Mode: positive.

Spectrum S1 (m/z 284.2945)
++++ (60-100%): m/z 284.294 [C18H38NO+ precursor]
++ (5-25%): m/z 57.071 [C4H9+], 89.060, 95.086 [C7H11+], 99.081 [C6H11O+], 198.221 [C13H28N+ loss of C5H10O], 233.900
+ (0-5%): m/z 71.086 [C5H11+], 81.070 [C6H9+], 83.086 [C6H11+], 97.101 [C7H13+], 116.972, 128.143 [C8H18N+], 186.221 [C12H28N+ loss of C6H10O], 231.900, 236.878, 238.878, 261.894
Interpretation: Ion C18H38NO+, likely [M+H]+ of C18H37NO; structure open. Confidence 0.91. Observed at 1787 s.

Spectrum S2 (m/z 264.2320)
++++ (60-100%): m/z 219.174 [C15H23O+ loss of C2H7N]
++ (5-25%): m/z 57.071 [C4H9+], 95.086 [C7H11+], 101.950, 119.061, 132.102, 142.976, 146.071, 160.987, 195.091, 220.177, 256.263
+ (0-5%): m/z 67.055, 71.086, 81.070 [C6H9+], 119.960, 178.997, 264.231 [C17H30NO+ precursor]
Interpretation: The ion is C17H30NO+. Class: Benzene and substituted derivatives. Confidence 0.92. Observed at 1787 s.

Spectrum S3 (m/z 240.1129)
++++ (60-100%): m/z 94.065 [C6H8N+], 119.060 [C7H7N2+], 195.091 [C13H11N2+ loss of CH3NO]
+++ (25-60%): m/z 122.060 [C7H8NO+], 200.237, 223.086 [C14H11N2O+ loss of NH3], 240.113 [C14H14N3O+ precursor]
++ (5-25%): m/z 57.071 [C4H9+], 89.060, 104.050 [C7H6N+], 137.071 [C7H9N2O+], 147.055 [C8H7N2O+ loss of C6H7N], 158.949, 176.959, 192.911, 196.096, 200.201, 212.117
Interpretation: Ion C14H14N3O+, likely [M+H]+ of C14H13N3O; structure open. Confidence 0.95. Observed at 1788 s.

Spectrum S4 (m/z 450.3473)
++++ (60-100%): m/z 212.118 [C13H14N3+]
++ (5-25%): m/z 57.070 [C4H9+], 81.070 [C6H9+], 94.065 [C6H8N+], 95.086 [C7H11+], 119.060 [C7H7N2+], 195.092 [C13H11N2+], 213.122, 450.345 [C29H44N3O+ precursor]
+ (0-5%): m/z 71.086 [C5H11+], 83.086, 89.060, 109.102, 196.094, 219.174, 256.263
Interpretation: Ion C29H44N3O+, likely [M+H]+ of C29H43N3O; structure open. Confidence 0.93. Observed at 1790 s.
Structure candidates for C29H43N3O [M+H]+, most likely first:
  CCCCCCCCCCCCCCCC(=O)NC(=Nc1ccccc1)Nc1ccccc1 (in silico): 0.22
  other: 0.78

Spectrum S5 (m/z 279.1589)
++++ (60-100%): m/z 149.023 [C8H5O3+]
+++ (25-60%): m/z 57.071 [C4H9+]
++ (5-25%): m/z 150.026, 174.900, 192.911, 219.174
+ (0-5%): m/z 210.921, 215.927
Interpretation: Ion C16H23O4+, likely [M+H]+ of C16H22O4; structure open. Class: Benzene and substituted derivatives. Confidence 0.96. Observed at 1792 s.
Structure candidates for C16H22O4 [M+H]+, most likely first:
  Dibutyl phthalate, CCCCOC(=O)c1ccccc1C(=O)OCCCC: 0.30
  Diisobutyl phthalate, CC(C)COC(=O)c1ccccc1C(=O)OCC(C)C: 0.07
  other: 0.63

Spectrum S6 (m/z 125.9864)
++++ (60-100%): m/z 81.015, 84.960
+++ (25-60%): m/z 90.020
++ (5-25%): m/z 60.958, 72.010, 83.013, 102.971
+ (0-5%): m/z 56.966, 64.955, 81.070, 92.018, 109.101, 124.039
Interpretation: Unknown. Observed at 1794 s.

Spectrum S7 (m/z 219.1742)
++++ (60-100%): m/z 219.174 [C15H23O+ precursor]
++ (5-25%): m/z 203.143 [C14H19O+ loss of CH4]
+ (0-5%): m/z 57.070 [C4H9+], 121.101 [C9H13+ loss of C6H10O], 135.926, 137.923, 161.132 [C12H17+ loss of C3H6O], 204.146, 205.159 [C14H21O+ loss of CH2]
Interpretation: Ion C15H23O+, likely [M+H]+ of C15H22O; structure open. Confidence 0.91. Observed at 1795 s.
Structure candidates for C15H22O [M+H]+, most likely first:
  3,5-Di-tert-butylbenzaldehyde, CC(C)(C)c1cc(C=O)cc(C(C)(C)C)c1: 0.16
  other: 0.84

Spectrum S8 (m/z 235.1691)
++++ (60-100%): m/z 235.169 [C15H23O2+ precursor]
++ (5-25%): m/z 57.071 [C4H9+], 131.001, 149.012, 179.106 [C11H15O2+ loss of C4H8]
+ (0-5%): m/z 67.055 [C5H7+], 79.055 [C6H7+], 81.070 [C6H9+], 93.070 [C7H9+], 95.086 [C7H11+], 107.086 [C8H11+], 109.101 [C8H13+], 121.101 [C9H13+], 135.117 [C10H15+], 172.978, 180.110, 196.111, 213.011
Interpretation: The ion is C15H23O2+. Confidence 1.00. Observed at 1797 s.
Structure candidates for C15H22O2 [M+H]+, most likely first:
  Petasol, C=C(C)C1CC2(C)C(=CC1=O)CCC(O)C2C: 0.31
  3,5-Ditert-butyl-4-hydroxybenzaldehyde, CC(C)(C)c1cc(C=O)cc(C(C)(C)C)c1O: 0.04
  3,5-Di-tert-butylsalicylaldehyde, CC(C)(C)c1cc(C=O)c(O)c(C(C)(C)C)c1: 0.04
  other: 0.61

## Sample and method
Species: Nelumbo nucifera
MS platform: Q Exactive
Study design: Lotus leaf (Nelumbinis Folium) was analysed by LC-MS/MS for a GNPS molecular networking workshop.
Method: Q Exactive
Material: leaf
Dataset: Workshop molecular network
Tags: Lotus leaf (Nelumbinis Folium), GNPS
Repository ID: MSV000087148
